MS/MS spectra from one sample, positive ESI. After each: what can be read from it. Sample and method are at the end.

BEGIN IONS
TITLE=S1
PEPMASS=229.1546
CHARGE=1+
69.0702 4
70.0654 17 C4H8N+ (loss of C7H13NO3)
72.0811 10 C4H10N+ (loss of C7H11NO3)
85.0397 4
85.0649 6 C5H9O+ (loss of C6H12N2O2)
86.0965 64 C5H12N+ (loss of C6H9NO3)
113.1074 4
116.0708 100 C5H10NO2+ (loss of C6H11NO)
117.0742 6
121.0650 5 C8H9O+ (loss of C3H12N2O2)
123.0807 6 C8H11O+ (loss of C3H10N2O2)
130.0866 4
133.1015 4
138.0917 4 C8H12NO+ (loss of C3H9NO2)
141.1026 30 C7H13N2O+ (loss of C4H8O2)
165.0550 5
165.0911 7 C10H13O2+ (loss of CH8N2O)
165.1276 4
166.0865 6 C9H12NO2+ (loss of C2H9NO)
167.0705 4
167.1067 7 C10H15O2+ (loss of CH6N2O)
169.0975 4 C8H13N2O2+ (loss of C3H8O)
183.0656 9
184.0974 6 C9H14NO3+ (loss of C2H7N)
193.0864 5
211.1079 25
212.0920 8
229.1544 13 C11H21N2O3+ precursor
END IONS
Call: Likely formula C11H20N2O3 ([M+H]+, ion C11H21N2O3+). Confidence 0.90. Retention time: 1.4 min.
Candidates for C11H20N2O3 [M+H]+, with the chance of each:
- Leucylproline, CC(C)CC(N)C(=O)N1CCCC1C(=O)O 30%
- H-Ile-Pro-OH, CCC(C)C(N)C(=O)N1CCCC1C(=O)O 15%
- not listed 55%

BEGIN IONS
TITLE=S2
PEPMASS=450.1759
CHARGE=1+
60.0193 6
70.0654 19 C4H8N+
84.0446 8 C4H6NO+
86.0965 13 C5H12N+
96.0567 6
110.0713 8
116.0706 8 C5H10NO2+
122.9291 8
135.9316 6
160.8873 7
174.0911 8 C11H12NO+
178.0865 100 C10H12NO2+
179.0902 13
207.0654 20 C11H11O4+
234.1128 14 C13H16NO3+
289.8692 7
296.7649 9
306.1334 16 C16H20NO5+ (loss of C6H8O4)
307.1342 9
324.1441 41 C16H22NO6+ (loss of C6H6O3)
384.1440 47 C21H22NO6+ (loss of CH6O3)
385.1470 19
414.1549 8 C22H24NO7+ (loss of 2 H2O)
432.1661 12 C22H26NO8+ (loss of H2O)
433.1709 9
END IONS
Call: Best ion formula, uncertain: C22H28NO9+. Confidence 0.83. Retention time: 1.5 min.

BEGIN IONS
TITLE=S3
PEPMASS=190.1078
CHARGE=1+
69.0338 6 C4H5O+ (loss of C4H11NO3)
81.0700 20 C6H9+ (loss of C2H7NO4)
83.0492 4
84.0445 4
87.0440 4
93.0699 6 C7H9+ (loss of CH7NO4)
99.0439 4
105.9631 5
109.0649 15 C7H9O+ (loss of CH7NO3)
110.0965 5
111.0443 11 C6H7O2+ (loss of C2H9NO2)
121.9665 3
127.0756 25 C7H11O2+ (loss of CH5NO2)
129.0549 5 C6H9O3+ (loss of C2H7NO)
129.9961 6
130.0501 5
130.0655 35
137.0601 100 C8H9O2+ (loss of 2 H2O + NH3)
138.0633 11
139.9827 4
144.0117 9
155.0704 48 C8H11O3+ (loss of H2O + NH3)
156.0735 6
162.0550 9
167.9771 12
173.0811 86 C8H13O4+ (loss of NH3)
174.0845 9
190.1076 7 C8H16NO4+ precursor
END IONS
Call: Ion formula C8H16NO4+; adduct and structure open. Confidence 1.00. Retention time: 1.4 min.

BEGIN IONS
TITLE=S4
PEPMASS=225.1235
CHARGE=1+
55.0547 16 C4H7+ (loss of C7H10N2O3)
59.0496 11 C3H7O+ (loss of C8H10N2O2)
84.0809 15 C5H10N+ (loss of C6H7NO3)
93.0699 8 C7H9+ (loss of C4H8N2O3)
95.0492 17 C6H7O+ (loss of C5H10N2O2)
99.0440 8 C5H7O2+ (loss of C6H10N2O)
101.0598 23 C5H9O2+ (loss of C6H8N2O)
103.0754 13 C5H11O2+ (loss of C6H6N2O)
109.0650 7 C7H9O+ (loss of C4H8N2O2)
113.9640 13
123.0805 7 C8H11O+ (loss of C3H6N2O2)
125.1076 9 C7H13N2+ (loss of C4H4O3)
126.0552 47 C6H8NO2+ (loss of C5H9NO)
130.0865 8 C6H12NO2+ (loss of C5H5NO)
133.0860 7
134.0967 75 C9H12N+ (loss of C2H5NO3)
149.0965 9 C10H13O+ (loss of CH4N2O2)
161.1073 81 C10H13N2+ (loss of CH2O2 + H2O)
162.1105 8
166.0863 11 C9H12NO2+ (loss of C2H5NO)
180.1023 22 C10H14NO2+ (loss of CH3NO)
181.0859 7 C10H13O3+ (loss of CH4N2)
184.9698 8
197.1290 22 C10H17N2O2+ (loss of CO)
207.1129 17 C11H15N2O2+ (loss of H2O)
208.0967 9 C11H14NO3+ (loss of NH3)
209.1385 7
225.1231 100 C11H17N2O3+ precursor
END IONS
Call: Ion formula C11H17N2O3+; adduct and structure open. Confidence 0.98. Retention time: 1.4 min.

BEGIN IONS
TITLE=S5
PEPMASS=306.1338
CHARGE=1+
55.0547 12 C4H7+
70.0654 11 C4H8N+
81.0336 5 C5H5O+
83.0492 10 C5H7O+
84.0808 6 C5H10N+
86.0965 10 C5H12N+
95.0489 3 C6H7O+
97.0648 5 C6H9O+
99.0438 6 C5H7O2+
100.0757 10 C5H10NO+
101.0598 27 C5H9O2+
114.0915 21 C6H12NO+ (loss of C10H8O4)
116.0709 4 C5H10NO2+ (loss of C11H10O3)
120.0810 4 C8H10N+ (loss of C8H10O5)
130.0865 5 C6H12NO2+ (loss of C10H8O3)
143.1070 8 C8H15O2+ (loss of C8H5NO3)
149.0965 7 C10H13O+ (loss of C6H7NO4)
160.0967 8 C7H14NO3+ (loss of C9H6O2)
161.1325 4 C12H17+ (loss of C4H3NO5)
188.0629 4 C15H8+•
188.0709 31 C11H10NO2+ (loss of C5H10O3)
206.0813 18 C11H12NO3+ (loss of C5H8O2)
207.0847 5
207.1382 28 C13H19O2+ (loss of C3HNO3)
225.1486 26
226.1516 6
288.1229 7 C16H18NO4+ (loss of H2O)
306.1334 100 C16H20NO5+ precursor
END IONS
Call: Likely formula C16H19NO5 ([M+H]+, ion C16H20NO5+). Confidence 0.72. Retention time: 1.6 min.

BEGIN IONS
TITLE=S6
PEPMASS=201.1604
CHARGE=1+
86.0965 90 C5H12N+ (loss of C5H9NO2)
95.0856 8 C7H11+ (loss of C3H10N2O2)
97.0648 8 C6H9O+ (loss of C4H12N2O)
99.0441 9 C5H7O2+ (loss of C5H14N2)
109.0648 9 C7H9O+ (loss of C3H12N2O)
113.9639 11
115.9796 14
123.0809 9 C8H11O+ (loss of C2H10N2O)
128.1072 64 C7H14NO+ (loss of C3H7NO)
128.9510 10
130.9666 9
131.9746 25
132.1021 8 C6H14NO2+ (loss of C4H7N)
132.9698 13
137.0601 9
137.0964 9 C9H13O+ (loss of CH8N2O)
142.1229 32 C8H16NO+ (loss of C2H5NO)
145.1338 100 C7H17N2O+ (loss of C3H4O)
146.1372 10
148.9772 9
155.0702 23
156.0478 31
156.1019 13 C8H14NO2+ (loss of C2H7N)
159.1492 26 C8H19N2O+ (loss of C2H2O)
159.9692 17
165.0913 9
179.9908 19
201.1601 21 C10H21N2O2+ precursor
END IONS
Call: Likely formula C10H20N2O2 ([M+H]+, ion C10H21N2O2+). Confidence 0.94. Retention time: 1.4 min.
Candidates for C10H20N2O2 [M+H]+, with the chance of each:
- CCC(=O)NCCCCCNC(C)=O (in silico) 13%
- not listed 87%

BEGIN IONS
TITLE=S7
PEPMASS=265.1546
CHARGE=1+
55.0548 1
69.0703 2
70.0655 1 C4H8N+ (loss of C10H13NO3)
72.0811 5 C4H10N+ valine immonium
84.0809 2 C5H10N+ (loss of C9H11NO3)
86.0966 2 C5H12N+ (loss of C9H9NO3)
95.0856 2
96.0443 4
97.0649 1
118.0863 2 C5H12NO2+ (loss of C9H9NO)
120.0810 100 C8H10N+ phenylalanine immonium
121.0843 9
122.0714 3
130.0866 3
137.0600 2
144.0480 1
166.0863 1 C9H12NO2+ (loss of C5H9NO)
204.0657 3
205.0691 1
207.1130 1
219.1493 3 C13H19N2O+ (loss of CH2O2)
247.2419 1
248.1274 1
249.1232 2
265.1544 16 C14H21N2O3+ precursor
END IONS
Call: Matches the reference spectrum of Phenylalanylvaline. Formula C14H20N2O3, ion [M+H]+, structure CC(C)C(NC(=O)C(N)Cc1ccccc1)C(=O)O. (Carboxylic acids and derivatives). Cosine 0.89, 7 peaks. Retention time: 1.6 min.

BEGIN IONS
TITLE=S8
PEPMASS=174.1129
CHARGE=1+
69.0701 14 C5H9+ (loss of C3H7NO3)
71.0494 6 C4H7O+ (loss of C4H9NO2)
79.0544 5 C6H7+ (loss of C2H9NO3)
83.0856 4 C6H11+ (loss of C2H5NO3)
86.0059 6
86.0600 5 C4H8NO+ (loss of C4H8O2)
87.0441 18 C4H7O2+ (loss of C4H9NO)
93.0699 12 C7H9+ (loss of CH7NO3)
95.0855 12 C7H11+ (loss of CH5NO3)
97.0648 73 C6H9O+ (loss of C2H7NO2)
106.9919 6
111.0805 17 C7H11O+ (loss of CH5NO2)
114.0915 17 C6H12NO+ (loss of C2H4O2)
123.0805 5
125.0027 5
127.0756 5 C7H11O2+ (loss of CH5NO)
128.0166 11
128.0708 7 C6H10NO2+ (loss of C2H6O)
132.0116 4
137.0599 4
138.0916 6 C8H12NO+ (loss of 2 H2O)
139.0756 24 C8H11O2+ (loss of H2O + NH3)
141.0913 47
146.0600 6
156.1019 100 C8H14NO2+ (loss of H2O)
157.0859 10 C8H13O3+ (loss of NH3)
157.1051 11
174.1127 10 C8H16NO3+ precursor
END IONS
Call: Ion formula C8H16NO3+; adduct and structure open. Confidence 0.94. Retention time: 1.3 min.

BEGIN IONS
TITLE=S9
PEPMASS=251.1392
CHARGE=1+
55.0547 6 C4H7+ (loss of C9H12N2O3)
72.0811 6 C4H10N+ (loss of C9H9NO3)
82.0652 4 C5H8N+ (loss of C8H11NO3)
84.0809 11 C5H10N+ (loss of C8H9NO3)
86.0965 8 C5H12N+ (loss of C8H7NO3)
100.0757 6 C5H10NO+ (loss of C8H9NO2)
101.0598 8 C5H9O2+ (loss of C8H10N2O)
106.0652 7 C7H8N+ (loss of C6H11NO3)
112.0759 8 C6H10NO+ (loss of C7H9NO2)
121.0761 9 C7H9N2+ (loss of C6H10O3)
123.0918 58 C7H11N2+ (loss of C6H8O3)
130.0866 19 C6H12NO2+ (loss of C7H7NO)
133.0767 7 C8H9N2+ (loss of C5H10O3)
134.0603 4 C8H8NO+ (loss of C5H11NO2)
135.0920 10 C8H11N2+ (loss of C5H8O3)
137.0463 3
149.1075 12 C9H13N2+ (loss of C4H6O3)
152.0706 8 C8H10NO2+ (loss of C5H9NO)
170.0965 4 C12H12N+ (loss of CH7NO3)
189.1027 6 C11H13N2O+ (loss of C2H6O2)
193.0977 8 C10H13N2O2+ (loss of C3H6O)
206.0815 3 C11H12NO3+ (loss of C2H7N)
206.1177 5 C12H16NO2+ (loss of CH3NO)
211.0827 8
233.1277 7
234.1601 13
235.1076 8 C12H15N2O3+ (loss of CH4)
251.1390 100 C13H19N2O3+ precursor
END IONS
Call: Likely formula C13H18N2O3 ([M+H]+, ion C13H19N2O3+). Confidence 0.85. Retention time: 1.4 min.

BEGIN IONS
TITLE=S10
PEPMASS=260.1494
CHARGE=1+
70.0654 100 C4H8N+ (loss of C8H14O5)
83.0493 34 C5H7O+ (loss of C7H15NO4)
84.0445 56 C4H6NO+ (loss of C8H16O4)
84.0809 45 C5H10N+ (loss of C7H12O5)
85.0648 39 C5H9O+ (loss of C7H13NO4)
86.0601 40 C4H8NO+ (loss of C8H14O4)
86.0965 95 C5H12N+ (loss of C7H10O5)
95.0491 57 C6H7O+ (loss of C6H15NO4)
99.0441 32 C5H7O2+ (loss of C7H15NO3)
100.0757 66 C5H10NO+ (loss of C7H12O4)
107.0492 42 C7H7O+ (loss of C5H15NO4)
109.0286 34 C6H5O2+ (loss of C6H17NO3)
130.0865 36 C6H12NO2+ (loss of C6H10O3)
132.0295 35 C4H6NO4+ (loss of C8H16O)
132.1022 75 C6H14NO2+ (loss of C6H8O3)
136.0760 88 C8H10NO+ (loss of C4H12O4)
153.0914 29 C9H13O2+ (loss of C3H9NO3)
154.0865 35 C8H12NO2+ (loss of C4H10O3)
174.1127 35 C8H16NO3+ (loss of C4H6O2)
188.0712 49
197.1291 46
198.1130 97 C10H16NO3+ (loss of C2H6O2)
214.0529 28
214.0618 29
216.1230 33 C10H18NO4+ (loss of C2H4O)
220.1179 54 C9H18NO5+ (loss of C3H4)
232.0717 84
243.1343 33
END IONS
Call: Likely formula C12H21NO5 ([M+H]+, ion C12H22NO5+). Class: Carboxylic acids and derivatives. Confidence 0.93. Retention time: 1.5 min.

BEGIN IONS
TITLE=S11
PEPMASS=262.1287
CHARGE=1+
70.0654 100 C4H8N+ (loss of C7H12O6)
72.0811 6 C4H10N+ (loss of C7H10O6)
81.0701 7 C6H9+ (loss of C5H11NO6)
84.0447 6 C4H6NO+ (loss of C7H14O5)
84.0809 12 C5H10N+ (loss of C6H10O6)
86.0965 17 C5H12N+ (loss of C6H8O6)
87.0441 12 C4H7O2+ (loss of C7H13NO4)
95.0491 7 C6H7O+ (loss of C5H13NO5)
109.0650 6 C7H9O+ (loss of C4H11NO5)
120.0810 8 C8H10N+ (loss of C3H10O6)
130.0866 9 C6H12NO2+ (loss of C5H8O4)
132.1022 7 C6H14NO2+ (loss of C5H6O4)
136.0763 6 C8H10NO+ (loss of C3H10O5)
152.0706 6 C8H10NO2+ (loss of C3H10O4)
156.1019 9 C8H14NO2+ (loss of C3H6O4)
174.1128 20 C8H16NO3+ (loss of C3H4O3)
197.1291 6
198.1130 11 C10H16NO3+ (loss of CH2O2 + H2O)
200.1285 6 C10H18NO3+ (loss of CH2O3)
202.0867 11
204.0660 6
209.1175 7
218.1388 9 C10H20NO4+ (loss of CO2)
220.1180 29 C9H18NO5+ (loss of C2H2O)
243.1341 7
244.0974 7
246.0767 7
262.1273 9 C11H20NO6+ precursor
END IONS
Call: Likely formula C11H19NO6 ([M+H]+, ion C11H20NO6+). Class: Carboxylic acids and derivatives. Confidence 0.96. Retention time: 1.5 min.

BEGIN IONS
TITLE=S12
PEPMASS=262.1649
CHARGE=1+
70.0654 33 C4H8N+ (loss of C8H16O5)
72.0811 4
83.0493 4
84.0444 6 C4H6NO+ (loss of C8H18O4)
84.0808 4 C5H10N+ (loss of C7H14O5)
85.0649 4 C5H9O+ (loss of C7H15NO4)
86.0965 100 C5H12N+ (loss of C7H12O5)
87.0440 7 C4H7O2+ (loss of C8H17NO3)
95.0492 11 C6H7O+ (loss of C6H17NO4)
95.0856 4 C7H11+ (loss of C5H13NO5)
109.0649 4 C7H9O+ (loss of C5H15NO4)
127.0756 7 C7H11O2+ (loss of C5H13NO3)
128.1073 5 C7H14NO+ (loss of C5H10O4)
132.1021 3
144.0811 7 C10H10N+ (loss of C2H14O5)
149.0963 6 C10H13O+ (loss of C2H11NO4)
150.0585 25
151.0755 6 C9H11O2+ (loss of C3H13NO3)
156.1019 6 C8H14NO2+ (loss of C4H10O3)
159.0918 5
164.9206 5
170.0602 4
174.1127 23 C8H16NO3+ (loss of C4H8O2)
202.0866 5
209.1172 6 C12H17O3+ (loss of 2 H2O + NH3)
220.1180 30 C9H18NO5+ (loss of C3H6)
227.1280 4
245.0918 8
END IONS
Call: Ion formula C12H24NO5+; adduct and structure open. Confidence 0.95. Retention time: 1.4 min.

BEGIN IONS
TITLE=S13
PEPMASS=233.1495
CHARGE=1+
56.0500 10 C3H6N+ (loss of C7H15NO4)
58.0656 4 C3H8N+ (loss of C7H13NO4)
61.0401 4
74.0603 100 C3H8NO+ (loss of C7H13NO3)
84.0446 4 C4H6NO+ (loss of C6H15NO3)
84.0809 3
86.0965 21 C5H12N+ (loss of C5H9NO4)
101.0597 3
101.0711 4
113.9639 20
120.0811 14 C8H10N+ (loss of C2H11NO4)
132.1022 32 C6H14NO2+ (loss of C4H7NO2)
133.1055 3
153.0912 5 C9H13O2+ (loss of CH8N2O2)
158.1176 5 C8H16NO2+ (loss of C2H5NO2)
169.1340 3
170.9141 11
181.0863 6
187.1445 19 C9H19N2O2+ (loss of CH2O2)
188.0708 20
188.9250 11
191.9352 7
193.9306 71
199.0970 6
211.9408 28
215.1391 4 C10H19N2O3+ (loss of H2O)
216.0656 19
233.1492 10 C10H21N2O4+ precursor
END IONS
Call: Likely formula C10H20N2O4 ([M+H]+, ion C10H21N2O4+). Class: Carboxylic acids and derivatives. Confidence 0.95. Retention time: 1.4 min.
Candidates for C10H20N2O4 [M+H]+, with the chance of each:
- Threonylleucine, CC(C)CC(NC(=O)C(N)C(C)O)C(=O)O 9%
- Thr-Ile, CCC(C)C(NC(=O)C(N)C(C)O)C(=O)O 5%
- not listed 86%

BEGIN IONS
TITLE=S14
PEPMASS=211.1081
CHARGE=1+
69.0338 5 C4H5O+ (loss of C6H10N2O2)
87.0441 10 C4H7O2+ (loss of C6H8N2O)
89.0598 9 C4H9O2+ (loss of C6H6N2O)
96.0443 7 C5H6NO+ (loss of C5H9NO2)
105.0336 56 C7H5O+ (loss of C3H10N2O2)
105.0700 5 C8H9+ (loss of C2H6N2O3)
106.0370 7
121.0649 5 C8H9O+ (loss of C2H6N2O2)
125.0599 5 C7H9O2+ (loss of C3H6N2O)
126.0666 5
147.0918 16 C9H11N2+ (loss of CH2O2 + H2O)
149.0599 100 C9H9O2+ (loss of CH6N2O)
150.0630 9
151.0755 5 C9H11O2+ (loss of CH4N2O)
154.0612 13
165.1023 33 C9H13N2O+ (loss of CH2O2)
166.0864 12 C9H12NO2+ (loss of CH3NO)
167.0703 8 C9H11O3+ (loss of CH4N2)
170.9139 19
175.0868 16 C10H11N2O+ (loss of 2 H2O)
187.9171 21
188.9250 17
193.0977 46 C10H13N2O2+ (loss of H2O)
193.9305 51
194.0816 5 C10H12NO3+ (loss of NH3)
194.1184 5
195.1232 7
211.1077 35 C10H15N2O3+ precursor
END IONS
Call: Ion formula C10H15N2O3+; adduct and structure open. Confidence 0.99. Retention time: 1.5 min.
Candidates, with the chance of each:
- 2-amino-4-oxo-4-phenylbutanoic acid, NC(CC(=O)c1ccccc1)C(=O)O as [M+NH4]+ 8%
- Pelopurin A, O=C1C2CCCN2C(=O)C2(O)CCCN12 as [M+H]+ 7%
- not listed 85%

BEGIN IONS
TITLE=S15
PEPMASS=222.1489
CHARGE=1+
55.0548 10 C4H7+ (loss of C9H13NO2)
59.0496 3 C3H7O+ (loss of C10H13NO)
73.0286 5 C3H5O2+ (loss of C10H15N)
83.0493 5 C5H7O+ (loss of C8H13NO)
89.0598 5
93.0698 3 C7H9+ (loss of C6H11NO2)
101.0597 14 C5H9O2+ (loss of C8H11N)
108.0444 13 C6H6NO+ (loss of C7H14O)
110.0601 4 C6H8NO+ (loss of C7H12O)
113.9639 4
119.0492 4 C8H7O+ (loss of C5H13NO)
120.0809 5 C8H10N+ (loss of C5H10O2)
122.0966 55 C8H12N+ (loss of C5H8O2)
123.0999 4
136.0760 33 C8H10NO+ (loss of C5H10O)
137.9645 5
141.9587 4
155.9748 6
156.9825 4
165.0547 11
172.9524 4
177.9566 3
178.0501 5
178.0866 11 C10H12NO2+ (loss of C3H8)
182.0814 8
200.9730 6
206.0450 4
222.1488 100 C13H20NO2+ precursor
END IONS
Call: Ion formula C13H20NO2+; adduct and structure open. Confidence 0.98. Retention time: 1.3 min.

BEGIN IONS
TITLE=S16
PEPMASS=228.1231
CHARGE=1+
69.0338 6 C4H5O+ (loss of C7H13NO3)
70.0654 11 C4H8N+ (loss of C7H10O4)
85.0649 8 C5H9O+ (loss of C6H9NO3)
86.0965 22 C5H12N+ (loss of C6H6O4)
93.0700 5 C7H9+ (loss of C4H9NO4)
100.0757 9 C5H10NO+ (loss of C6H8O3)
101.0599 8 C5H9O2+ (loss of C6H9NO2)
110.0601 10 C6H8NO+ (loss of C5H10O3)
116.0707 43 C5H10NO2+ (loss of C6H8O2)
123.0807 6 C8H11O+ (loss of C3H7NO3)
125.0599 6 C7H9O2+ (loss of C4H9NO2)
128.0708 6 C6H10NO2+ (loss of C5H8O2)
137.0601 8 C8H9O2+ (loss of C3H9NO2)
144.1022 13 C7H14NO2+ (loss of C4H4O2)
149.0599 8 C9H9O2+ (loss of C2H9NO2)
164.1073 6 C10H14NO+ (loss of CH2O2 + H2O)
165.0547 28 C9H9O3+ (loss of C2H9NO)
165.0912 9 C10H13O2+ (loss of CH5NO2)
166.0863 6 C9H12NO2+ (loss of C2H6O2)
182.1182 6 C10H16NO2+ (loss of CH2O2)
183.0655 47 C9H11O4+ (loss of C2H7N)
183.1020 7 C10H15O3+ (loss of CH3NO)
193.0864 9 C11H13O3+ (loss of H2O + NH3)
210.0764 9
210.1127 100 C11H16NO3+ (loss of H2O)
211.0603 11
211.1164 14
228.1224 10 C11H18NO4+ precursor
END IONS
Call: Likely formula C11H17NO4 ([M+H]+, ion C11H18NO4+). Confidence 0.85. Retention time: 1.6 min.

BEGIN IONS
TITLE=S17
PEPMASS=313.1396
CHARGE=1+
55.0547 9 C4H7+
70.0654 28 C4H8N+
72.0810 23 C4H10N+
84.0809 17 C5H10N+
86.0964 10 C5H12N+
87.0442 26 C4H7O2+
100.0757 27 C5H10NO+
101.0598 18 C5H9O2+
116.0708 27 C5H10NO2+ (loss of C9H11NO4)
121.0287 9 C7H5O2+ (loss of C7H16N2O4)
149.0599 26 C9H9O2+ (loss of C5H12N2O4)
162.0915 9 C10H12NO+ (loss of C4H9NO5)
168.1021 11 C9H14NO2+ (loss of C5H7NO4)
180.1021 12 C10H14NO2+ (loss of C4H7NO4)
192.1022 30 C11H14NO2+ (loss of C3H7NO4)
196.0975 16 C10H14NO3+ (loss of C4H7NO3)
208.0972 42 C11H14NO3+ (loss of C3H7NO3)
209.0271 11
217.0968 13 C12H13N2O2+ (loss of C2H8O4)
218.0814 32 C12H12NO3+ (loss of C2H9NO3)
235.1074 22 C12H15N2O3+ (loss of C2H6O3)
236.0918 100 C12H14NO4+ (loss of C2H7NO2)
237.0950 10
250.1074 22 C13H16NO4+ (loss of CH5NO2)
253.1181 20 C12H17N2O4+ (loss of C2H4O2)
260.0917 58 C14H14NO4+ (loss of 2 H2O + NH3)
278.1023 56 C14H16NO5+ (loss of H2O + NH3)
279.1060 12
END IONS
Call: Ion formula C14H21N2O6+; adduct and structure open. Confidence 0.93. Retention time: 1.4 min.

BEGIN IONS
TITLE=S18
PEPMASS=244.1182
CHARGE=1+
70.0654 14 C4H8N+ (loss of C7H10O5)
72.0810 12 C4H10N+ (loss of C7H8O5)
84.0809 19 C5H10N+ (loss of C6H8O5)
86.0964 21 C5H12N+ (loss of C6H6O5)
100.0757 26 C5H10NO+ (loss of C6H8O4)
101.0598 18 C5H9O2+ (loss of C6H9NO3)
112.0759 13 C6H10NO+ (loss of C5H8O4)
114.0664 38
121.0649 15 C8H9O+ (loss of C3H9NO4)
129.1024 11
130.0865 17 C6H12NO2+ (loss of C5H6O3)
137.0601 13 C8H9O2+ (loss of C3H9NO3)
138.0917 16 C8H12NO+ (loss of C3H6O4)
140.0472 12 C7H8O3+•
154.0862 15 C8H12NO2+ (loss of C3H6O3)
155.0703 26 C8H11O3+ (loss of C3H7NO2)
156.1019 11 C8H14NO2+ (loss of C3H4O3)
180.1018 20 C10H14NO2+ (loss of CH2O2 + H2O)
181.0502 14 C9H9O4+ (loss of C2H9NO)
184.0971 22 C9H14NO3+ (loss of C2H4O2)
186.1126 31 C9H16NO3+ (loss of C2H2O2)
198.1129 98 C10H16NO3+ (loss of CH2O2)
199.1081 26
202.1080 12 C9H16NO4+ (loss of C2H2O)
208.0972 11 C11H14NO3+ (loss of 2 H2O)
226.1073 53 C11H16NO4+ (loss of H2O)
227.1391 11
244.1180 100 C11H18NO5+ precursor
END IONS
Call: Likely formula C11H17NO5 ([M+H]+, ion C11H18NO5+). Class: Carboxylic acids and derivatives. Confidence 0.90. Retention time: 1.2 min.
Candidates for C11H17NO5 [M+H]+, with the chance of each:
- CC(C)C(NC(=O)CC=CCC(=O)O)C(=O)O (in silico) 14%
- not listed 86%

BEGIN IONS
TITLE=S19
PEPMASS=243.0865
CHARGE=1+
84.0444 8
84.0808 9
86.0965 13
101.0597 10 C5H9O2+ (loss of C6H6O4)
114.0663 13
121.0651 9 C8H9O+ (loss of C3H6O5)
123.0442 12 C7H7O2+ (loss of C4H8O4)
133.0287 10 C8H5O2+ (loss of C3H10O4)
137.0600 20 C8H9O2+ (loss of C3H6O4)
140.0471 55 C7H8O3+•
155.0704 100 C8H11O3+ (loss of C3H4O3)
156.0736 9
165.0549 13 C9H9O3+ (loss of C2H6O3)
179.0706 14 C10H11O3+ (loss of CH2O2 + H2O)
180.0418 10 C9H8O4+•
180.1021 12
181.0497 53 C9H9O4+ (loss of C2H6O2)
184.0969 10
193.0500 20 C10H9O4+ (loss of CH6O2)
195.0656 11 C10H11O4+ (loss of CH4O2)
197.0816 11 C10H13O4+ (loss of CH2O2)
198.1129 36
207.0654 27 C11H11O4+ (loss of 2 H2O)
219.0807 17
225.0758 18 C11H13O5+ (loss of H2O)
226.1074 32
237.0913 9
243.0862 12 C11H15O6+ precursor
END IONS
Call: Level 4: C11H14O6 | [M+H]+. Retention time: 1.3 min.

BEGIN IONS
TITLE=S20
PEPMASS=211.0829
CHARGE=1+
69.0702 1
83.0605 2 C4H7N2+ (loss of C4H4N2O3)
87.0441 1
89.0598 1
96.0444 8 C5H6NO+ (loss of C3H5N3O2)
105.0336 9
126.0664 14 C5H8N3O+ (loss of C3H3NO2)
149.0599 15
150.0632 2
151.0756 2
152.0705 1
153.0914 1
154.0612 33 C6H8N3O2+ (loss of C2H3NO)
155.0645 2
165.1023 2
166.0864 2
169.0860 2
170.1176 2
170.9142 3
177.0912 1
187.9170 3
188.9251 2
193.0977 2
193.9305 7
194.0816 1
195.1022 3
196.0596 3
211.0828 100 C8H11N4O3+ precursor
END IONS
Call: Likely formula C8H10N4O3 ([M+H]+, ion C8H11N4O3+). Class: Imidazopyrimidines. Confidence 0.98. Retention time: 1.4 min.
Candidates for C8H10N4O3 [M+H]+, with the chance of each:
- 1,3,7-trimethyluric acid, Cn1c(=O)c2c(nc(O)n2C)n(C)c1=O 42%
- 1,7,9-trimethyl-3H-purine-2,6,8-trione, Cn1c(=O)[nH]c2c(c1=O)n(C)c(=O)n2C 12%
- 1,3,9-trimethyluric acid, Cn1c(=O)c2[nH]c(=O)n(C)c2n(C)c1=O 10%
- not listed 36%

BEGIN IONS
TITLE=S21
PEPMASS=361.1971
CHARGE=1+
70.0656 12 C4H8N+
72.0810 14 C4H10N+
81.0337 9 C5H5O+
84.0810 7 C5H10N+
86.0965 98 C5H12N+
87.0999 7
116.0706 16 C5H10NO2+
150.0914 20 C9H12NO+
164.1072 32 C10H14NO+ (loss of C6H15NO6)
166.1230 9 C10H16NO+ (loss of C6H13NO6)
181.0974 8 C9H13N2O2+ (loss of C7H16O5)
182.1181 17 C10H16NO2+ (loss of C6H13NO5)
186.1131 9 C9H16NO3+ (loss of C7H13NO4)
199.1808 25 C11H23N2O+ (loss of C5H6O6)
200.1286 100 C10H18NO3+ (loss of C6H11NO4)
200.1847 6
201.1325 11
210.1133 10 C11H16NO3+ (loss of C5H13NO4)
218.1386 21 C10H20NO4+ (loss of C6H9NO3)
227.1759 11 C12H23N2O2+ (loss of C4H6O5)
229.1548 8 C11H21N2O3+ (loss of C5H8O4)
263.1763 8 C15H23N2O2+ (loss of CH6O5)
307.1652 68 C16H23N2O4+ (loss of 3 H2O)
308.1693 13
309.1809 84
325.1758 42 C16H25N2O5+ (loss of 2 H2O)
343.1867 14 C16H27N2O6+ (loss of H2O)
361.1977 16 C16H29N2O7+ precursor
END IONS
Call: Likely formula C16H28N2O7 ([M+H]+, ion C16H29N2O7+). Confidence 0.81. Retention time: 1.4 min.

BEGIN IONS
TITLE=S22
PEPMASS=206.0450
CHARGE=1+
87.0441 7
99.0441 5
101.0597 5
108.0445 34 C6H6NO+ (loss of C4H2O3)
111.0441 4
118.0652 3
125.0599 29
129.0548 12
132.0447 4 C8H6NO+ (loss of C2H2O3)
136.0762 3
143.0705 16
144.0810 3
146.0603 33
147.0636 7
149.0963 6
153.0546 3
153.0911 3
156.9745 5
159.0917 4
160.0393 3
171.0653 12
178.0501 93 C9H8NO3+ (loss of CO)
179.0536 10
184.9697 6
188.0709 36
189.0743 9
190.1230 5
206.0450 100 C10H8NO4+ precursor
END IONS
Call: Ion formula C10H8NO4+; adduct and structure open. Confidence 0.99. Retention time: 1.2 min.
Candidates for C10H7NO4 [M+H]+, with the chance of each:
- xanthurenic acid, O=C(O)c1cc(O)c2cccc(O)c2n1 10%
- not listed 90%

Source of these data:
Organism or sample type: Homo sapiens
Acquired on: Q Exactive
Study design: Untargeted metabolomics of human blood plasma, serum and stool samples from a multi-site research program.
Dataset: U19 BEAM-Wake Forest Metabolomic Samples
Tags: Serum, Plasma, Fecal
Accession: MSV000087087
